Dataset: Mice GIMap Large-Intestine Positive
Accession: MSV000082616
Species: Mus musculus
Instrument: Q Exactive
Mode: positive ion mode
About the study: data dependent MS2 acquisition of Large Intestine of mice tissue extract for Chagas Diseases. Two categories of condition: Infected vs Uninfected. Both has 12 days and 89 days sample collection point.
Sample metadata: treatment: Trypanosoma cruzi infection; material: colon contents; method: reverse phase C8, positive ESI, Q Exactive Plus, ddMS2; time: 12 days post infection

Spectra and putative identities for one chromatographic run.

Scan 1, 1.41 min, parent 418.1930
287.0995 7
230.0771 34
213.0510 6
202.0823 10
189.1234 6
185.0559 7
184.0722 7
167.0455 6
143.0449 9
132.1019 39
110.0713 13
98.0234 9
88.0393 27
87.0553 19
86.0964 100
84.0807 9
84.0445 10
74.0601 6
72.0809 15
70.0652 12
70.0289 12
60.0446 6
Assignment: Ion C16H28N5O8+, likely [M+H]+ of C16H27N5O8; structure open.
Possible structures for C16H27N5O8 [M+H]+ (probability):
CC(C)CC(NC(=O)CNC(=O)C(CC(=O)O)NC(=O)C(N)CC(N)=O)C(=O)O (in silico) 15%
CCC(C)C(NC(=O)CNC(=O)C(CC(=O)O)NC(=O)C(N)CC(N)=O)C(=O)O (in silico) 5%
not listed 80%
Fragment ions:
60.0446 C2H6NO+
70.0289 C3H4NO+
70.0652 C4H8N+
72.0809 C4H10N+
74.0601 C3H8NO+
84.0445 C4H6NO+
84.0807 C5H10N+
86.0964 C5H12N+
87.0553 C3H7N2O+
88.0393 C3H6NO2+
98.0234 C4H4NO2+
110.0713 C5H8N3+
132.1019 C6H14NO2+
143.0449 C5H7N2O3+
167.0455 C7H7N2O3+
184.0722 C7H10N3O3+
185.0559 C7H9N2O4+
189.1234 C8H17N2O3+
202.0823 C7H12N3O4+
213.0510 C8H9N2O5+
230.0771 C8H12N3O5+
287.0995 C10H15N4O6+

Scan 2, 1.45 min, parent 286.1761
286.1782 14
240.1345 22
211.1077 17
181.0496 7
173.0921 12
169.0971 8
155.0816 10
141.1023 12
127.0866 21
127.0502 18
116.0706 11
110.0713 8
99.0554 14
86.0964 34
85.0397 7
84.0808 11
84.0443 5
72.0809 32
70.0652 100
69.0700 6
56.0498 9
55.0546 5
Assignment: Ion C13H24N3O4+, likely [M+H]+ of C13H23N3O4; structure open.
Possible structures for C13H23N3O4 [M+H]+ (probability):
Ala-Val-Pro, CC(N)C(=O)NC(C(=O)N1CCCC1C(=O)O)C(C)C 30%
not listed 70%
Fragment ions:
55.0546 C4H7+
56.0498 C3H6N+
69.0700 C5H9+
70.0652 C4H8N+
72.0809 C4H10N+
84.0443 C4H6NO+
84.0808 C5H10N+
85.0397 C3H5N2O+
86.0964 C5H12N+
99.0554 C4H7N2O+
110.0713 C5H8N3+
116.0706 C5H10NO2+
127.0502 C5H7N2O2+
127.0866 C6H11N2O+
141.1023 C7H13N2O+
155.0816 C7H11N2O2+
169.0971 C8H13N2O2+
173.0921 C7H13N2O3+
211.1077 C10H15N2O3+
240.1345 C11H18N3O3+
286.1782 C13H24N3O4+ (precursor)

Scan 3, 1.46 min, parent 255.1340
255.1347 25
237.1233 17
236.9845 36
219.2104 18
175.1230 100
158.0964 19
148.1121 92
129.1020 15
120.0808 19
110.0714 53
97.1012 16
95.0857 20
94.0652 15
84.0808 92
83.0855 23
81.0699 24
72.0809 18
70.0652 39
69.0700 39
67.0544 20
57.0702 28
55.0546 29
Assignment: Tentative composition C12H19N2O4+.
Fragment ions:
55.0546 C4H7+
57.0702 C4H9+
67.0544 C5H7+
69.0700 C5H9+
70.0652 C4H8N+
72.0809 C4H10N+
81.0699 C6H9+
83.0855 C6H11+
84.0808 C5H10N+
94.0652 C6H8N+
95.0857 C7H11+
97.1012 C7H13+
120.0808 C8H10N+
129.1020 C6H13N2O+
148.1121 C10H14N+
158.0964 C11H12N+
175.1230 C11H15N2+
237.1233 C12H17N2O3+
255.1347 C12H19N2O4+ (precursor)

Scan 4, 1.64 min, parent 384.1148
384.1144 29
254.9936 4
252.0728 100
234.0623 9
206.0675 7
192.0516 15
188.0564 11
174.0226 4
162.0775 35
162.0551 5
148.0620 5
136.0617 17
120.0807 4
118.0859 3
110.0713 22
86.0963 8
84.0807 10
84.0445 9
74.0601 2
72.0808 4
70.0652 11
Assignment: C14H17N5O8, [M+H]+: S-N6-succinyladenosine or an isomer (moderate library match). O=C(O)CC(Nc1ncnc2c1ncn2C1OC(CO)C(O)C1O)C(=O)O.
Fragment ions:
136.0617 C5H6N5+
148.0620 C6H6N5+
162.0775 C7H8N5+
192.0516 C7H6N5O2+
206.0675 C8H8N5O2+
234.0623 C9H8N5O3+
252.0728 C9H10N5O4+
384.1144 C14H18N5O8+ (precursor)

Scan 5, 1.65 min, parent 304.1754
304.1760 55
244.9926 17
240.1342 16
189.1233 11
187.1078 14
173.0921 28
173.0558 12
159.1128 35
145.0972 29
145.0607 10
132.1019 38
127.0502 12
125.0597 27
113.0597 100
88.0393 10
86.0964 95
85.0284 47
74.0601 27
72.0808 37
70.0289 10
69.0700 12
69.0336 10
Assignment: Lipid: CAR 7:1;O2 (C14H25NO6, [M+H]+). The places of the oxygens and of any double bond are not determined.
Fragment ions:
69.0336 C4H5O+
69.0700 C5H9+
70.0289 C3H4NO+
72.0808 C4H10N+
74.0601 C3H8NO+
85.0284 C4H5O2+
86.0964 C5H12N+
88.0393 C3H6NO2+
113.0597 C6H9O2+
125.0597 C7H9O2+
132.1019 C6H14NO2+
304.1760 C14H26NO6+ (precursor)

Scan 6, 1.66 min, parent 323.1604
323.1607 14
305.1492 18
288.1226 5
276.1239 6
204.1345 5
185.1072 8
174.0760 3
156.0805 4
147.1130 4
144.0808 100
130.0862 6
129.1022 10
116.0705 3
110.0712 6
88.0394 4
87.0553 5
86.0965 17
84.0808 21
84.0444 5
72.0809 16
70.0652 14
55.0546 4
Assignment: Ion C16H23N2O5+, likely [M+H]+ of C16H22N2O5; structure open.
Fragment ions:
70.0652 C4H8N+
72.0809 C4H10N+
84.0444 C4H6NO+
84.0808 C5H10N+
86.0965 C5H12N+
87.0553 C3H7N2O+
129.1022 C6H13N2O+
130.0862 C6H12NO2+
144.0808 C10H10N+
185.1072 C12H13N2+
276.1239 C15H18NO4+
288.1226 C16H18NO4+
305.1492 C16H21N2O4+
323.1607 C16H23N2O5+ (precursor)

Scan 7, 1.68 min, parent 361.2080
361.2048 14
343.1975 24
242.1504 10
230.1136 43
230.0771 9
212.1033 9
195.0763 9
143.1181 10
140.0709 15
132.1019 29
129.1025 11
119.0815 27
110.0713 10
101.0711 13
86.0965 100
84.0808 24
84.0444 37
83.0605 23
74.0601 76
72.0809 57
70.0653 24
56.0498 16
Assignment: Ion C15H29N4O6+, likely [M+H]+ of C15H28N4O6; structure open.
Fragment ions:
56.0498 C3H6N+
70.0653 C4H8N+
72.0809 C4H10N+
74.0601 C3H8NO+
83.0605 C4H7N2+
84.0444 C4H6NO+
84.0808 C5H10N+
86.0965 C5H12N+
101.0711 C4H9N2O+
110.0713 C5H8N3+
119.0815 C4H11N2O2+
129.1025 C6H13N2O+
132.1019 C6H14NO2+
140.0709 C7H10NO2+
143.1181 C7H15N2O+
195.0763 C9H11N2O3+
212.1033 C9H14N3O3+
230.0771 C8H12N3O5+
230.1136 C9H16N3O4+
242.1504 C11H20N3O3+
343.1975 C15H27N4O5+
361.2048 C15H29N4O6+ (precursor)

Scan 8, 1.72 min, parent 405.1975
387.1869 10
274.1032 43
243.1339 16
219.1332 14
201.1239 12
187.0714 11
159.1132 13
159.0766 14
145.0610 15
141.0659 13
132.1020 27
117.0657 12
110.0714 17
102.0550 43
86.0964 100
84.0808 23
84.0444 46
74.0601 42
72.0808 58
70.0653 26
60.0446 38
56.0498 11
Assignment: Ion C16H29N4O8+, likely [M+H]+ of C16H28N4O8; structure open.
Fragment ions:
56.0498 C3H6N+
60.0446 C2H6NO+
70.0653 C4H8N+
72.0808 C4H10N+
74.0601 C3H8NO+
84.0444 C4H6NO+
84.0808 C5H10N+
86.0964 C5H12N+
102.0550 C4H8NO2+
110.0714 C5H8N3+
117.0657 C4H9N2O2+
132.1020 C6H14NO2+
141.0659 C6H9N2O2+
145.0610 C5H9N2O3+
159.0766 C6H11N2O3+
159.1132 C7H15N2O2+
187.0714 C7H11N2O4+
201.1239 C9H17N2O3+
219.1332 C9H19N2O4+
243.1339 C11H19N2O4+
274.1032 C10H16N3O6+
387.1869 C16H27N4O7+
